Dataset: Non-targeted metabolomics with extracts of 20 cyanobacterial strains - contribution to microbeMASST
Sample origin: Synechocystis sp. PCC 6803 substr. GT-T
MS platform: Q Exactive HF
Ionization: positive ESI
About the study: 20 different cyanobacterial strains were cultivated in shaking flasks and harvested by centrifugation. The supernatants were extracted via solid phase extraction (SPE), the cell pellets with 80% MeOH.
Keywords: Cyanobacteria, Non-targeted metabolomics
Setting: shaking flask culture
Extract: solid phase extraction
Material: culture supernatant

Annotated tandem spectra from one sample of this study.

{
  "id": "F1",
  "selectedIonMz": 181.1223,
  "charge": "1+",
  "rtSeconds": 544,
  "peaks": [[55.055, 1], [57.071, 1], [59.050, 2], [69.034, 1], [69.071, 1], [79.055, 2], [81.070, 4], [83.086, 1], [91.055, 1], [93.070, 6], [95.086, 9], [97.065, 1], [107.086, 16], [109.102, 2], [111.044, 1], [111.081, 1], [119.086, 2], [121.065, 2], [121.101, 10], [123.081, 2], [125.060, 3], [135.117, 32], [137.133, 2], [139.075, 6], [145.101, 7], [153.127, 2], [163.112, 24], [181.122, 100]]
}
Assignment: C11H16O2, seen as [M+H]+. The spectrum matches Dihydroactinidiolide, CC1(C)CCCC2(C)OC(=O)C=C12 (MSI level 2).
Peak assignments: 55.055 C4H7+ (loss of C7H10O2) | 57.071 C4H9+ (loss of C7H8O2) | 59.050 C3H7O+ (loss of C8H10O) | 69.034 C4H5O+ (loss of C7H12O) | 69.071 C5H9+ (loss of C6H8O2) | 79.055 C6H7+ (loss of C5H10O2) | 81.070 C6H9+ (loss of C5H8O2) | 83.086 C6H11+ (loss of C5H6O2) | 91.055 C7H7+ (loss of C4H10O2) | 93.070 C7H9+ (loss of C4H8O2) | 95.086 C7H11+ (loss of C4H6O2) | 97.065 C6H9O+ (loss of C5H8O) | 107.086 C8H11+ (loss of C3H6O2) | 109.102 C8H13+ (loss of C3H4O2) | 111.044 C6H7O2+ (loss of C5H10) | 119.086 C9H11+ (loss of C2H6O2) | 121.065 C8H9O+ (loss of C3H8O) | 121.101 C9H13+ (loss of C2H4O2) | 123.081 C8H11O+ (loss of C3H6O) | 125.060 C7H9O2+ (loss of C4H8) | 135.117 C10H15+ (loss of CH2O2) | 137.133 C10H17+ (loss of CO2) | 139.075 C8H11O2+ (loss of C3H6) | 145.101 C11H13+ (loss of 2 H2O) | 153.127 C10H17O+ (loss of CO) | 163.112 C11H15O+ (loss of H2O) | 181.122 precursor

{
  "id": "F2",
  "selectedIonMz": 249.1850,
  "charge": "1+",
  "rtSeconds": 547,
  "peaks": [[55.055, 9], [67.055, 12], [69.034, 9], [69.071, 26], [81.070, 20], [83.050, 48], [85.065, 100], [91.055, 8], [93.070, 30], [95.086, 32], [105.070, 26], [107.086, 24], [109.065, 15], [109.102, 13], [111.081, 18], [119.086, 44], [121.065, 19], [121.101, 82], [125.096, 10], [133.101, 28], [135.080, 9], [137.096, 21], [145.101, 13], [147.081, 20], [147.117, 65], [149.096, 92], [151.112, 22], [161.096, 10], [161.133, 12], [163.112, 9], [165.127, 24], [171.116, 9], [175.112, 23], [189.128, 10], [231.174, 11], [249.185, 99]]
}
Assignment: Ion formula C16H25O2+; adduct and structure open. (p = 1.00).
Peak assignments: 55.055 C4H7+ (loss of C12H18O2) | 67.055 C5H7+ (loss of C11H18O2) | 69.034 C4H5O+ (loss of C12H20O) | 69.071 C5H9+ (loss of C11H16O2) | 81.070 C6H9+ (loss of C10H16O2) | 83.050 C5H7O+ (loss of C11H18O) | 85.065 C5H9O+ (loss of C11H16O) | 91.055 C7H7+ (loss of C9H18O2) | 93.070 C7H9+ (loss of C9H16O2) | 95.086 C7H11+ (loss of C9H14O2) | 105.070 C8H9+ (loss of C8H16O2) | 107.086 C8H11+ (loss of C8H14O2) | 109.065 C7H9O+ (loss of C9H16O) | 109.102 C8H13+ (loss of C8H12O2) | 111.081 C7H11O+ (loss of C9H14O) | 119.086 C9H11+ (loss of C7H14O2) | 121.065 C8H9O+ (loss of C8H16O) | 121.101 C9H13+ (loss of C7H12O2) | 125.096 C8H13O+ (loss of C8H12O) | 133.101 C10H13+ (loss of C6H12O2) | 135.080 C9H11O+ (loss of C7H14O) | 137.096 C9H13O+ (loss of C7H12O) | 145.101 C11H13+ (loss of C5H12O2) | 147.081 C10H11O+ (loss of C6H14O) | 147.117 C11H15+ (loss of C5H10O2) | 149.096 C10H13O+ (loss of C6H12O) | 151.112 C10H15O+ (loss of C6H10O) | 161.096 C11H13O+ (loss of C5H12O) | 161.133 C12H17+ (loss of C4H8O2) | 163.112 C11H15O+ (loss of C5H10O) | 165.127 C11H17O+ (loss of C5H8O) | 175.112 C12H15O+ (loss of C4H10O) | 189.128 C13H17O+ (loss of C3H8O) | 249.185 precursor

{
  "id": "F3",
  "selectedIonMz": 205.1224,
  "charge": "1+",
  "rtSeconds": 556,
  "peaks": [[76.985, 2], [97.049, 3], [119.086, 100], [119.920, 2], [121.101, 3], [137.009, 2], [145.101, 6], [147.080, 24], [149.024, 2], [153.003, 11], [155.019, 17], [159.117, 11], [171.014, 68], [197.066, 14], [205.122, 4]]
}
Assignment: Ion formula C13H17O2+; adduct and structure open. (p = 0.98).
Peak assignments: 119.086 C9H11+ (loss of C4H6O2) | 145.101 C11H13+ (loss of C2H4O2) | 147.080 C10H11O+ (loss of C3H6O) | 159.117 C12H15+ (loss of CH2O2) | 205.122 precursor
